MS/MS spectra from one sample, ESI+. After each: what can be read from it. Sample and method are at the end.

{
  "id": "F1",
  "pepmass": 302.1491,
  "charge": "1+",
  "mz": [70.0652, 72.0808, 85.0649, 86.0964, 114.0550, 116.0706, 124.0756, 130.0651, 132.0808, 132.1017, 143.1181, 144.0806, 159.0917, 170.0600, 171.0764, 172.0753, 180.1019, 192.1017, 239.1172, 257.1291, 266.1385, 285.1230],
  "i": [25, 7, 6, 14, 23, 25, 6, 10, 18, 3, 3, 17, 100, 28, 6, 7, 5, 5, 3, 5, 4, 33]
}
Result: Tentative: trp-pro (C16H19N3O3, [M+H]+), NC(Cc1c[nH]c2ccccc12)C(=O)N1CCCC1C(=O)O, or a close isomer. tR 189 s.
Peak assignments: 132.0808: C9H10N+ | 144.0806: C10H10N+ | 159.0917: C10H11N2+ | 170.0600: C11H8NO+ | 257.1291: C15H17N2O2+ (CH3NO lost) | 285.1230: C16H17N2O3+ (NH3 lost)

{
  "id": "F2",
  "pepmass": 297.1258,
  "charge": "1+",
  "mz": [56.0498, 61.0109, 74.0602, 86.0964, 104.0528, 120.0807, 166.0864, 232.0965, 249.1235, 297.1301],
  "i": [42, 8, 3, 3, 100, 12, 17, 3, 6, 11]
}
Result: [M+H]+ of H-Met-Phe-OH (C14H20N2O3S); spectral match. CSCCC(N)C(=O)NC(Cc1ccccc1)C(=O)O. tR 189 s.
Peak assignments: 56.0498: C3H6N+ | 61.0109: C2H5S+ | 74.0602: C3H8NO+ | 86.0964: C5H12N+ | 104.0528: C4H10NS+ (piece *C(N)CCSC) | 120.0807: C8H10N+ phenylalanine immonium | 166.0864: C9H12NO2+ (piece *NC(Cc1ccccc1)C(=O)O) | 232.0965: C13H14NO3+ (CH7NS lost) | 249.1235: C13H17N2O3+ (CH4S lost) | 297.1301: C14H21N2O3S+ precursor

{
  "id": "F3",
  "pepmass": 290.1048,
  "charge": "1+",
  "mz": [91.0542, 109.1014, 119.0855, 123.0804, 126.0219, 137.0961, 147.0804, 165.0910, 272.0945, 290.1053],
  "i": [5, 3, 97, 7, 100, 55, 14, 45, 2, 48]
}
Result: Composition C12H20NO5S+; not identified further. tR 190 s.
Peak assignments: 91.0542: C7H7+ | 119.0855: C9H11+ | 123.0804: C8H11O+ | 126.0219: C2H8NO3S+ | 137.0961: C9H13O+ | 147.0804: C10H11O+ | 165.0910: C10H13O2+ | 290.1053: C12H20NO5S+ precursor

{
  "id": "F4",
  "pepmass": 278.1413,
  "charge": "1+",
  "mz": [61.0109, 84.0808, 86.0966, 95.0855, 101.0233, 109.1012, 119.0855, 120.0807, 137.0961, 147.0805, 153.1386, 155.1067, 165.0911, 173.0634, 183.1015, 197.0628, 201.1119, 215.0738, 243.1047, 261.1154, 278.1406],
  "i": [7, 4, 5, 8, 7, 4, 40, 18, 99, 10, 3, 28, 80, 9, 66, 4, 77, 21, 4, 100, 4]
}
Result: Composition C12H24NO4S+; not identified further. tR 191 s.
Peak assignments: 61.0109: C2H5S+ | 95.0855: C7H11+ | 101.0233: C4H5O3+ | 109.1012: C8H13+ | 119.0855: C9H11+ | 137.0961: C9H13O+ | 147.0805: C10H11O+ | 155.1067: C9H15O2+ | 165.0911: C10H13O2+ | 173.0634: C8H13O2S+ | 183.1015: C10H15O3+ (C2H9NOS lost) | 201.1119: C10H17O4+ (C2H7NS lost) | 215.0738: C10H15O3S+ (C2H9NO lost) | 261.1154: C12H21O4S+ (NH3 lost) | 278.1406: C12H24NO4S+ precursor

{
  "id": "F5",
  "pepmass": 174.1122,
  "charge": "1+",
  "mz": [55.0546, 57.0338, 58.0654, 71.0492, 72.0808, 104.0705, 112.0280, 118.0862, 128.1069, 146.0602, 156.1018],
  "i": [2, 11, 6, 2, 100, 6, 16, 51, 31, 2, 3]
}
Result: C8H16NO3+; most likely C8H15NO3 as [M+H]+. No structure assigned. Likely class: Carboxylic acids and derivatives. tR 192 s.
Peak assignments: 57.0338: C3H5O+ | 58.0654: C3H8N+ | 72.0808: C4H10N+ | 104.0705: C4H10NO2+ (C4H6O lost) | 118.0862: C5H12NO2+ (C3H4O lost) | 128.1069: C7H14NO+ (CH2O2 lost)

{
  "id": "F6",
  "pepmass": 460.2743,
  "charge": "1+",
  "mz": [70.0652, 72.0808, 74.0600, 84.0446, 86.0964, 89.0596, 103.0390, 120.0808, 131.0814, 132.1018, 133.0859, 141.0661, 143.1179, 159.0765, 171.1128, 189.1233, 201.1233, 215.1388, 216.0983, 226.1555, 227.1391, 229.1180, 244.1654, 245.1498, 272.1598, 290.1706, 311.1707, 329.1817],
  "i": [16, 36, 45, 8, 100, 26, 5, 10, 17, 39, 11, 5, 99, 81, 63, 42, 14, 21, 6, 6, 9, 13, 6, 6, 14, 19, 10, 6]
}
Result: C20H38N5O7+; most likely C20H37N5O7 as [M+H]+. No structure assigned. tR 194 s.
Peak assignments: 70.0652: C4H8N+ | 72.0808: C4H10N+ | 74.0600: C3H8NO+ | 84.0446: C4H6NO+ | 86.0964: C5H12N+ | 89.0596: C4H9O2+ | 103.0390: C4H7O3+ | 120.0808: C8H10N+ | 131.0814: C5H11N2O2+ | 132.1018: C6H14NO2+ | 133.0859: C6H13O3+ | 141.0661: C6H9N2O2+ | 143.1179: C7H15N2O+ | 159.0765: C6H11N2O3+ | 171.1128: C8H15N2O2+ | 189.1233: C8H17N2O3+ | 201.1233: C9H17N2O3+ | 215.1388: C10H19N2O3+ | 216.0983: C8H14N3O4+ | 226.1555: C11H20N3O2+ | 227.1391: C11H19N2O3+ | 229.1180: C10H17N2O4+ | 244.1654: C11H22N3O3+ | 245.1498: C11H21N2O4+ | 272.1598: C12H22N3O4+ | 290.1706: C12H24N3O5+ | 311.1707: C14H23N4O4+ | 329.1817: C14H25N4O5+

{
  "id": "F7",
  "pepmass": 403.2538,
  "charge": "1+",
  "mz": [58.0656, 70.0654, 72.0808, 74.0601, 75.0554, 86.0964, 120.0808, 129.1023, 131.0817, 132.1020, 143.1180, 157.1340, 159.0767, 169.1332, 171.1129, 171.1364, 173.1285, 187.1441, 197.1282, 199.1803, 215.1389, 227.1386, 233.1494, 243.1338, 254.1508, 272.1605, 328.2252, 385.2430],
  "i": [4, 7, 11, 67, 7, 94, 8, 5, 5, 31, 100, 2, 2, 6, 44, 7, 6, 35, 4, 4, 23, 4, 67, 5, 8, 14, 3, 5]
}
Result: C18H35N4O6+; most likely C18H34N4O6 as [M+H]+. No structure assigned. tR 199 s.
Peak assignments: 58.0656: C3H8N+ | 70.0654: C4H8N+ | 72.0808: C4H10N+ | 74.0601: C3H8NO+ | 75.0554: C2H7N2O+ | 86.0964: C5H12N+ | 120.0808: C8H10N+ | 129.1023: C6H13N2O+ | 131.0817: C5H11N2O2+ | 132.1020: C6H14NO2+ | 143.1180: C7H15N2O+ | 169.1332: C9H17N2O+ | 171.1129: C8H15N2O2+ | 173.1285: C8H17N2O2+ | 187.1441: C9H19N2O2+ | 215.1389: C10H19N2O3+ | 227.1386: C11H19N2O3+ | 233.1494: C10H21N2O4+ | 243.1338: C11H19N2O4+ | 272.1605: C12H22N3O4+

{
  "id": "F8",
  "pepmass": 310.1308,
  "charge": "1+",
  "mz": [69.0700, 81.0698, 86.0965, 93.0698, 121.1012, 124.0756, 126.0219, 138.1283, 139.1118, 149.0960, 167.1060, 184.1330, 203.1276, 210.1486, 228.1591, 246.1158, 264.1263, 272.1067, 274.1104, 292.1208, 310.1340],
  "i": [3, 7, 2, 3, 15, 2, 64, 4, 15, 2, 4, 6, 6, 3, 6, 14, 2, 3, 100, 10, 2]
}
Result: C12H24NO6S+; most likely C12H23NO6S as [M+H]+. No structure assigned. tR 200 s.
Structure candidates for C12H23NO6S [M+H]+, most likely first: O=C(O)CCCCCCCCC(=O)NCCS(=O)(=O)O (in silico), p=22% | something else, p=78%
Peak assignments: 81.0698: C6H9+ | 121.1012: C9H13+ | 126.0219: C2H8NO3S+ | 139.1118: C9H15O+ | 167.1060: C10H15O2+ | 184.1330: C10H18NO2+ | 203.1276: C10H19O4+ | 228.1591: C12H22NO3+ (H2O3S lost) | 246.1158: C11H20NO3S+ (CH2O2 + H2O lost) | 274.1104: C12H20NO4S+ (2 H2O lost) | 292.1208: C12H22NO5S+ (H2O lost) | 310.1340: C12H24NO6S+ precursor

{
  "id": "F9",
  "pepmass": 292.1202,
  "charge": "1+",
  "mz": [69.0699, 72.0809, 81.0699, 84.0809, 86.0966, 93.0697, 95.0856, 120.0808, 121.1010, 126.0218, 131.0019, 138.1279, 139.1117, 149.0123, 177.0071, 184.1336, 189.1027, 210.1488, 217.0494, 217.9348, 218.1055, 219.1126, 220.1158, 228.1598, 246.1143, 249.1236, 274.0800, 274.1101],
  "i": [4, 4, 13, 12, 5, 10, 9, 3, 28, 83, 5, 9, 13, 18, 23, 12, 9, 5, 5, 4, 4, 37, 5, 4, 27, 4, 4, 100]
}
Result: Composition C12H22NO5S+; not identified further. tR 200 s.
Peak assignments: 69.0699: C5H9+ | 72.0809: C4H10N+ | 81.0699: C6H9+ | 84.0809: C5H10N+ | 86.0966: C5H12N+ | 93.0697: C7H9+ | 95.0856: C7H11+ | 121.1010: C9H13+ | 126.0218: C2H8NO3S+ | 138.1279: C9H16N+ | 139.1117: C9H15O+ | 184.1336: C10H18NO2+ | 210.1488: C12H20NO2+ (H2O3S lost) | 228.1598: C12H22NO3+ (O2S lost) | 274.1101: C12H20NO4S+ (H2O lost)

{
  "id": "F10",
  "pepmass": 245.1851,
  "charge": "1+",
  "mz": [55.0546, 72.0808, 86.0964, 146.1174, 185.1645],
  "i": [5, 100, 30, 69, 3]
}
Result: Composition C12H25N2O3+; not identified further. tR 204 s.
Peak assignments: 55.0546: C4H7+ | 72.0808: C4H10N+ | 86.0964: C5H12N+ | 146.1174: C7H16NO2+ (C5H9NO lost)

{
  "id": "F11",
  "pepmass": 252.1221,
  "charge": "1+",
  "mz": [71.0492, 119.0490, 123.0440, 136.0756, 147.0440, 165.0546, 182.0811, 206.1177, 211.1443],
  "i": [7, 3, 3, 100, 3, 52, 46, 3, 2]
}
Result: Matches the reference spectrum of Tyr-C4:0. Formula C13H17NO4, ion [M+H]+, structure CCCC(=O)NC(Cc1ccc(O)cc1)C(=O)O. tR 205 s.
Peak assignments: 71.0492: C4H7O+ (piece *C(=O)CCC) | 119.0490: C8H7O+ | 123.0440: C7H7O2+ | 136.0756: C8H10NO+ tyrosine immonium | 147.0440: C9H7O2+ | 165.0546: C9H9O3+ (piece *C(Cc1ccc(O)cc1)C(=O)O) | 182.0811: C9H12NO3+ (piece *NC(Cc1ccc(O)cc1)C(=O)O) | 206.1177: C12H16NO2+ (CH2O2 lost)

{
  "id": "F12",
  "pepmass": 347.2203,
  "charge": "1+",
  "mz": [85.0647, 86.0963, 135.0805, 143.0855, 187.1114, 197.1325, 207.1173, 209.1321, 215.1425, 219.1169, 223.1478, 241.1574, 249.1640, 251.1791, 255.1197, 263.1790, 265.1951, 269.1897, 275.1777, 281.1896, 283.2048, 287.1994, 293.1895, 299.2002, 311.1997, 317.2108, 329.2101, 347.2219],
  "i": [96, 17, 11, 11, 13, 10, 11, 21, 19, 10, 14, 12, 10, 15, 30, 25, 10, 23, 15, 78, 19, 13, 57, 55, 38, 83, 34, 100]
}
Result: Formula only (level 4): C21H30O4, [M+H]+. tR 206 s.
Peak assignments: 85.0647: C5H9O+ | 135.0805: C9H11O+ | 143.0855: C11H11+ | 187.1114: C13H15O+ | 197.1325: C15H17+ | 215.1425: C15H19O+ | 249.1640: C19H21+ (C2H10O4 lost) | 251.1791: C19H23+ (C2H8O4 lost) | 263.1790: C20H23+ (CH8O4 lost) | 265.1951: C20H25+ (CH6O4 lost) | 269.1897: C19H25O+ (C2H6O3 lost) | 281.1896: C20H25O+ (CH6O3 lost) | 283.2048: C20H27O+ (CH2O2 + H2O lost) | 293.1895: C21H25O+ (3 H2O lost) | 299.2002: C20H27O2+ (CH4O2 lost) | 311.1997: C21H27O2+ (2 H2O lost) | 317.2108: C20H29O3+ (CH2O lost) | 329.2101: C21H29O3+ (H2O lost) | 347.2219: C21H31O4+ precursor

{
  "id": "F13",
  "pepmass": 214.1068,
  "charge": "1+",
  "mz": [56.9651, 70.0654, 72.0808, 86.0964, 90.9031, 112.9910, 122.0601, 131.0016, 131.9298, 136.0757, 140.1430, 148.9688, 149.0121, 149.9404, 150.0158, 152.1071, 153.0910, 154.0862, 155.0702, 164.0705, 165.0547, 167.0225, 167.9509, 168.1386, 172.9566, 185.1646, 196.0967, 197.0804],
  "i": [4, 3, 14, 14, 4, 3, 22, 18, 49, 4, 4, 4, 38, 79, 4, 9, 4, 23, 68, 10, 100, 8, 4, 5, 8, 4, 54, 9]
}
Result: Composition C10H16NO4+; not identified further. tR 207 s.
Structure candidates for C10H12O4 [M+NH4]+, most likely first: Methyl beta-orcinolcarboxylate, COC(=O)c1c(C)cc(O)c(C)c1O, p=28% | Sparassol, COC(=O)c1c(C)cc(OC)cc1O, p=3% | something else, p=69%
Peak assignments: 72.0808: C4H10N+ | 86.0964: C5H12N+ | 122.0601: C7H8NO+ (C3H8O3 lost) | 152.1071: C9H14NO+ (CH2O3 lost) | 154.0862: C8H12NO2+ (C2H4O2 lost) | 155.0702: C8H11O3+ (C2H5NO lost) | 164.0705: C9H10NO2+ (CH6O2 lost) | 165.0547: C9H9O3+ (CH7NO lost) | 196.0967: C10H14NO3+ (H2O lost) | 197.0804: C10H13O4+ (NH3 lost)

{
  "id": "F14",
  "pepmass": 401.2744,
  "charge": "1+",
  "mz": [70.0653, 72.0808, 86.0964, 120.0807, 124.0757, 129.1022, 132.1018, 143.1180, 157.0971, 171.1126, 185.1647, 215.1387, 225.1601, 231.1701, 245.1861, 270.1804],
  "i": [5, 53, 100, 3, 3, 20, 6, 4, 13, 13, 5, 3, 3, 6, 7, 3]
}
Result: C19H37N4O5+; most likely C19H36N4O5 as [M+H]+. No structure assigned. Likely class: Polypeptides. tR 208 s.
Peak assignments: 70.0653: C4H8N+ | 72.0808: C4H10N+ | 86.0964: C5H12N+ | 129.1022: C6H13N2O+ | 132.1018: C6H14NO2+ | 157.0971: C7H13N2O2+ | 171.1126: C8H15N2O2+ | 185.1647: C10H21N2O+ | 231.1701: C11H23N2O3+ | 245.1861: C12H25N2O3+

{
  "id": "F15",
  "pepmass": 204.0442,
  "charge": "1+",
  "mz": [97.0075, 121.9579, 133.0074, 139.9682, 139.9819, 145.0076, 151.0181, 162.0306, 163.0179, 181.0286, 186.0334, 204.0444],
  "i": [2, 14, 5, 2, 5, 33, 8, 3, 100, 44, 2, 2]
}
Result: Unassigned. tR 208 s.

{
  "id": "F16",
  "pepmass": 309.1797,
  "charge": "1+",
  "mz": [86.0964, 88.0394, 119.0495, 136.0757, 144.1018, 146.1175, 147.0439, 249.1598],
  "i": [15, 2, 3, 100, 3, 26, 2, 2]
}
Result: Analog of H-Tyr-Leu-OH (CC(C)CC(NC(=O)C(N)Cc1ccc(O)cc1)C(=O)O); mass difference +14.0157, +CH2. So [M+H]+ of C16H24N2O4. Most simply one more CH2 (methylated form or homolog), position undetermined. The formula is firmer than the structure. tR 208 s.
Peak assignments: 86.0964: C5H12N+ | 119.0495: C8H7O+ | 136.0757: C8H10NO+ | 144.1018: C7H14NO2+ | 146.1175: C7H16NO2+ | 147.0439: C9H7O2+ | 249.1598: C14H21N2O2+ (C2H4O2 lost)

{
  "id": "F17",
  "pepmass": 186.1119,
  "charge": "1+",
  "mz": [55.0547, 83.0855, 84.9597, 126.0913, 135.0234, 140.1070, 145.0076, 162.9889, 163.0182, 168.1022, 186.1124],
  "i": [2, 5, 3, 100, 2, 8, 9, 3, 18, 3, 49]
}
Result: C9H16NO3+; most likely C9H15NO3 as [M+H]+. No structure assigned. tR 209 s.
Peak assignments: 83.0855: C6H11+ | 126.0913: C7H12NO+ (C2H4O2 lost) | 140.1070: C8H14NO+ (CH2O2 lost) | 186.1124: C9H16NO3+ precursor

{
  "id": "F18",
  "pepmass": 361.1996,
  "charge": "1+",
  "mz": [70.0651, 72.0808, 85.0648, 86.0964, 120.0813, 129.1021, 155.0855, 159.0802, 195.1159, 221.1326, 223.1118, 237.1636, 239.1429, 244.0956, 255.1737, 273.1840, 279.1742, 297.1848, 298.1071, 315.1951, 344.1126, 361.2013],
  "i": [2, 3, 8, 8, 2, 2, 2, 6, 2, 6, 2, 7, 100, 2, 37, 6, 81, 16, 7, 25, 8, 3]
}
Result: C21H29O5+; most likely C21H28O5 as [M+H]+. No structure assigned. tR 210 s.
Structure candidates for C21H28O5 [M+H]+, most likely first: CC(=O)C1CCC2C3CCC4=CC(=O)CCC4(C(=O)O)C3C(O)CC12C (in silico), p=6% | CC(=O)C1CCC2C3CCC4=CC(=O)CCC4(C)C3C(O)CC12C(=O)O, p=6% | CC(=O)C1CCC2C3=CC(=O)C4CC(O)CCC4(C(=O)O)C3CCC12C (in silico), p=3% | something else, p=85%
Peak assignments: 85.0648: C5H9O+ | 159.0802: C11H11O+ | 237.1636: C18H21+ | 239.1429: C17H19O+ | 255.1737: C18H23O+ | 273.1840: C18H25O2+ (C3H4O3 lost) | 279.1742: C20H23O+ (CH6O4 lost) | 297.1848: C20H25O2+ (CH2O2 + H2O lost) | 315.1951: C20H27O3+ (CH2O2 lost) | 361.2013: C21H29O5+ precursor

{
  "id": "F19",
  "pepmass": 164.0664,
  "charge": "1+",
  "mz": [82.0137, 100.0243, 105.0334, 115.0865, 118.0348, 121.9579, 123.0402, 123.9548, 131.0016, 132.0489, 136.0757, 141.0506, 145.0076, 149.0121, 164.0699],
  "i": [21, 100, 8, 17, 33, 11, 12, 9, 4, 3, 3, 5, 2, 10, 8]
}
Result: No annotation. tR 210 s.

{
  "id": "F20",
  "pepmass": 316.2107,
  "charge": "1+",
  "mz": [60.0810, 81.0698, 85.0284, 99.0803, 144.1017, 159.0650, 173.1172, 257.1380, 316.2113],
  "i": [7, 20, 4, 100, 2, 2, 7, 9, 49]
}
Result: Composition C16H30NO5+; not identified further. tR 210 s.
Peak assignments: 60.0810: C3H10N+ | 81.0698: C6H9+ | 99.0803: C6H11O+ | 173.1172: C9H17O3+ | 257.1380: C13H21O5+ (C3H9N lost) | 316.2113: C16H30NO5+ precursor

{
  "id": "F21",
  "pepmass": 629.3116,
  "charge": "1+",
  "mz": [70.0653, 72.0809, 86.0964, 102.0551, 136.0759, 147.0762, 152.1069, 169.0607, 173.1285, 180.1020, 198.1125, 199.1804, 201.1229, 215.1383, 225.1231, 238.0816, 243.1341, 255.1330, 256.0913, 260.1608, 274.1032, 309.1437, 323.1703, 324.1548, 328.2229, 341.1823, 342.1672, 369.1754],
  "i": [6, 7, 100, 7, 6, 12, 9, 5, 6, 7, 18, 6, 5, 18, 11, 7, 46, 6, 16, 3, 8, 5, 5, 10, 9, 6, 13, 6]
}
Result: C27H45N6O11+; most likely C27H44N6O11 as [M+H]+. No structure assigned. tR 210 s.
Peak assignments: 70.0653: C4H8N+ | 72.0809: C4H10N+ | 86.0964: C5H12N+ | 102.0551: C4H8NO2+ | 136.0759: C8H10NO+ | 147.0762: C5H11N2O3+ | 152.1069: C9H14NO+ | 169.0607: C7H9N2O3+ | 173.1285: C8H17N2O2+ | 180.1020: C10H14NO2+ | 198.1125: C10H16NO3+ | 199.1804: C11H23N2O+ | 201.1229: C9H17N2O3+ | 215.1383: C10H19N2O3+ | 225.1231: C11H17N2O3+ | 238.0816: C10H12N3O4+ | 243.1341: C11H19N2O4+ | 255.1330: C12H19N2O4+ | 256.0913: C8H12N6O4+• | 274.1032: C10H16N3O6+ | 309.1437: C15H21N2O5+ | 324.1548: C15H22N3O5+ | 328.2229: C16H30N3O4+ | 341.1823: C15H25N4O5+ | 342.1672: C17H26O7+• | 369.1754: C15H29O10+

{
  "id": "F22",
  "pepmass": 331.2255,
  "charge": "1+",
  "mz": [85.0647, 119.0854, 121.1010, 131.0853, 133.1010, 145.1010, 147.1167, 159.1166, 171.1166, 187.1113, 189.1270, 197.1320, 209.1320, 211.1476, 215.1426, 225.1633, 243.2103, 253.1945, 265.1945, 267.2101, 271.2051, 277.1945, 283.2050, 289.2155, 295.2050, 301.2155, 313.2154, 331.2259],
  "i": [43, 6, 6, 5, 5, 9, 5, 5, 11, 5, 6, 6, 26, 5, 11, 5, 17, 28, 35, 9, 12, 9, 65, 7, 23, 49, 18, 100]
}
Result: Composition C21H31O3+; not identified further. tR 211 s.
Peak assignments: 85.0647: C5H9O+ | 119.0854: C9H11+ | 121.1010: C9H13+ | 131.0853: C10H11+ | 133.1010: C10H13+ | 145.1010: C11H13+ | 147.1167: C11H15+ | 159.1166: C12H15+ | 171.1166: C13H15+ | 187.1113: C13H15O+ | 189.1270: C13H17O+ | 197.1320: C15H17+ | 211.1476: C16H19+ | 215.1426: C15H19O+ | 225.1633: C17H21+ | 243.2103: C18H27+ (C3H4O3 lost) | 253.1945: C19H25+ (C2H6O3 lost) | 265.1945: C20H25+ (CH6O3 lost) | 267.2101: C20H27+ (CH2O2 + H2O lost) | 271.2051: C19H27O+ (C2H4O2 lost) | 277.1945: C21H25+ (3 H2O lost) | 283.2050: C20H27O+ (CH4O2 lost) | 289.2155: C19H29O2+ (C2H2O lost) | 295.2050: C21H27O+ (2 H2O lost) | 301.2155: C20H29O2+ (CH2O lost) | 313.2154: C21H29O2+ (H2O lost) | 331.2259: C21H31O3+ precursor

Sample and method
Organism: Canis lupus
MS platform: Q Exactive
Study design: Fecal samples from 101 individuals of 25 zoo mammal species were profiled by untargeted LC-MS/MS, together with digested food samples and blanks. The study asks whether differences in gut microbiome composition between host species translate into differences in metabolome, and how host phylogeny, diet and gut morphology relate to it.
Sample: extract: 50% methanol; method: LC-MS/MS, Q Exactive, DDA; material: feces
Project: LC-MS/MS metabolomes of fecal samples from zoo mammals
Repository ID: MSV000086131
